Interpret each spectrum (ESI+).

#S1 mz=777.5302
strong (>30%): 371.258 [C24H35O3+] 325.253 [C23H33O+]
medium (5-30%): 372.263 353.248 [C24H33O2+] 389.268 [C24H37O4+] 326.258 373.272 355.261 354.252 309.258 [C23H33+] 387.214
Assignment: Composition C48H73O8+; not identified further. Class: Steroids and steroid derivatives. Eluted at 6.1 min.

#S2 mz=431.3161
strong (>30%): 119.085 [C9H11+] 135.080 [C9H11O+] 395.295 [C27H39O2+ (2 H2O lost)] 145.100 [C11H13+] 355.262 107.085 [C8H11+]
medium (5-30%): 157.099 427.217 269.191 287.200 [C19H27O2+ (C8H16O2 lost)] 251.184 295.205 159.117 [C12H15+] 131.086 [C10H11+] 377.285 [C27H37O+ (3 H2O lost)] 235.168 413.307 109.101 [C8H13+] 225.164 [C17H21+] 147.119 183.120 197.133 [C15H17+] 171.117 [C13H15+] 143.086 [C11H11+] 169.103 223.151 396.302 [C27H40O2+•] 313.217
Assignment: Composition C27H43O4+; not identified further. Eluted at 6.1 min.
Chance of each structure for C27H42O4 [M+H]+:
  6% CC=C1C(=O)C2(C)C(CCC3(C)C(C(C)CCC(=O)O)CCC32)C2(C)CCC(O)CC12
  3% CC=C1C(=O)C2C(CCC3(C)C(C(C)CCC(=O)OC)CCC23)C2(C)CCC(O)CC12
  3% 1,25-Dihydroxy-23-oxo-vitamin D3, C=C1C(=CC=C2CCCC3(C)C2CCC3C(C)CC(=O)CC(C)(C)O)CC(O)CC1O
  88% other

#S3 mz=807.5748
strong (>30%): 415.282 [C24H40NaO4+]
medium (5-30%): 416.286 357.279 [C24H37O2+] 433.293 [C24H42NaO5+] 413.267 [C24H38NaO4+] 358.282
weak (<5%): 608.418 608.921 417.288
Assignment: Composition C48H80NaO8+; not identified further. Class: Steroids and steroid derivatives. Eluted at 6.3 min.

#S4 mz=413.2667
strong (>30%): 413.267 [C24H38NaO4+ (precursor)]
medium (5-30%): 355.264 [C24H35O2+ (H3NaO2 lost)] 411.222 337.255 356.267 213.164 [C16H21+] 357.277 [C22H38NaO2+ (C2O2 lost)] 161.133 [C12H17+] 147.116 [C11H15+] 338.256 121.102 [C9H13+]
weak (<5%): 135.117 [C10H15+] 211.149 [C16H19+] 119.086 [C9H11+] 159.118 [C12H15+] 105.069 [C8H9+] 145.102 133.101 [C10H13+] 173.132 [C13H17+] 227.181 149.133 [C11H17+] 247.169 [C16H23O2+ (C8H15NaO2 lost)] 109.101 [C8H13+] 261.184 [C17H25O2+ (C7H13NaO2 lost)] 187.148 [C14H19+] 199.148 [C15H19+] 185.132 [C14H17+] 107.085 [C8H11+]
Assignment: Composition C24H38NaO4+; not identified further. Class: Steroids and steroid derivatives. Possibly formed in the source. Eluted at 6.3 min.

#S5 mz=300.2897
strong (>30%): 282.278 [C18H36NO+ (H2O lost)]
medium (5-30%): 300.289 [C18H38NO2+ (precursor)] 283.281 284.034 109.104 96.093 254.285 [C17H36N+ (CH2O2 lost)]
weak (<5%): 84.960
Assignment: Ion C18H38NO2+, likely [M+H]+ of C18H37NO2; structure open. Eluted at 6.4 min.

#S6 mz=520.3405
strong (>30%): 184.074 [C5H15NO4P+]
medium (5-30%): 104.107 [C5H14NO+] 520.340 [C26H51NO7P+ (precursor)] 185.077 517.352
Assignment: [M+H]+ of LPC 18:2, C26H50NO7P (rule-based lipid annotation). Eluted at 6.6 min.

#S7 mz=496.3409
strong (>30%): 184.074 [C5H15NO4P+]
medium (5-30%): 104.106 [C5H14NO+] 496.340 [C24H51NO7P+ (precursor)] 185.076 125.000 [C2H6O4P+]
weak (<5%): 86.097 [C5H12N+]
Assignment: Level 3: LPC 16:0 | C24H50NO7P | [M+H]+. The spectrum gives chain length, not branching or attachment site. Eluted at 6.8 min.

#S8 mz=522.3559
strong (>30%): 184.074 [C5H15NO4P+]
medium (5-30%): 104.108 [C5H14NO+] 522.357 [C26H53NO7P+ (precursor)] 185.077 86.099
weak (<5%): 504.348 505.344 124.999
Assignment: Level 3: LPC 18:1 | C26H52NO7P | [M+H]+. Eluted at 6.9 min.

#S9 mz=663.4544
strong (>30%): 495.265 [C30H40O4P+ (C12H24 lost)] 551.327 [C34H48O4P+ (C8H16 lost)] 607.394 439.203 [C26H32O4P+] 496.270
medium (5-30%): 552.332 608.394 663.452 [C42H64O4P+ (precursor)] 440.209 383.142 497.271 553.333
weak (<5%): 609.397
Assignment: C42H63O4P, seen as [M+H]+. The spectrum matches Tris(2,4-di-tert-butylphenyl)phosphate, c1(C(C)(C)C)cc(C(C)(C)C)ccc1OP(=O)(Oc1ccc(C(C)(C)C)cc1C(C)(C)C)Oc1ccc(C(C)(C)C)cc1C(C)(C)C (MSI level 2). No standard was run, so an isomer is possible. (Organic acids and derivatives / Organic phosphoric acids and derivatives). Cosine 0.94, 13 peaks. Eluted at 11.4 min.

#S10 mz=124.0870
strong (>30%): 124.087 [C6H10N3+ (precursor)] 83.060 [C4H7N2+ (C2H3N lost)]
medium (5-30%): 107.060 [C6H7N2+ (NH3 lost)] 122.095 121.090 106.066 80.049 [C5H6N+ (CH4N2 lost)] 94.064
weak (<5%): 79.056 64.926 108.070
Assignment: Composition C6H10N3+; not identified further. Class: Diazines. Eluted at 12.2 min.

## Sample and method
Sample origin: Acinonyx jubatus
Acquired on: maXis
Study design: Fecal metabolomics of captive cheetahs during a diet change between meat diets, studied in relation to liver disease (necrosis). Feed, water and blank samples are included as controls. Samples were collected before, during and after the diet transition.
Material: feces
Time: Pre-transition
Method: C18 positive ESI maXis
Health: healthy
Treatment: diet change to new meat diet
Data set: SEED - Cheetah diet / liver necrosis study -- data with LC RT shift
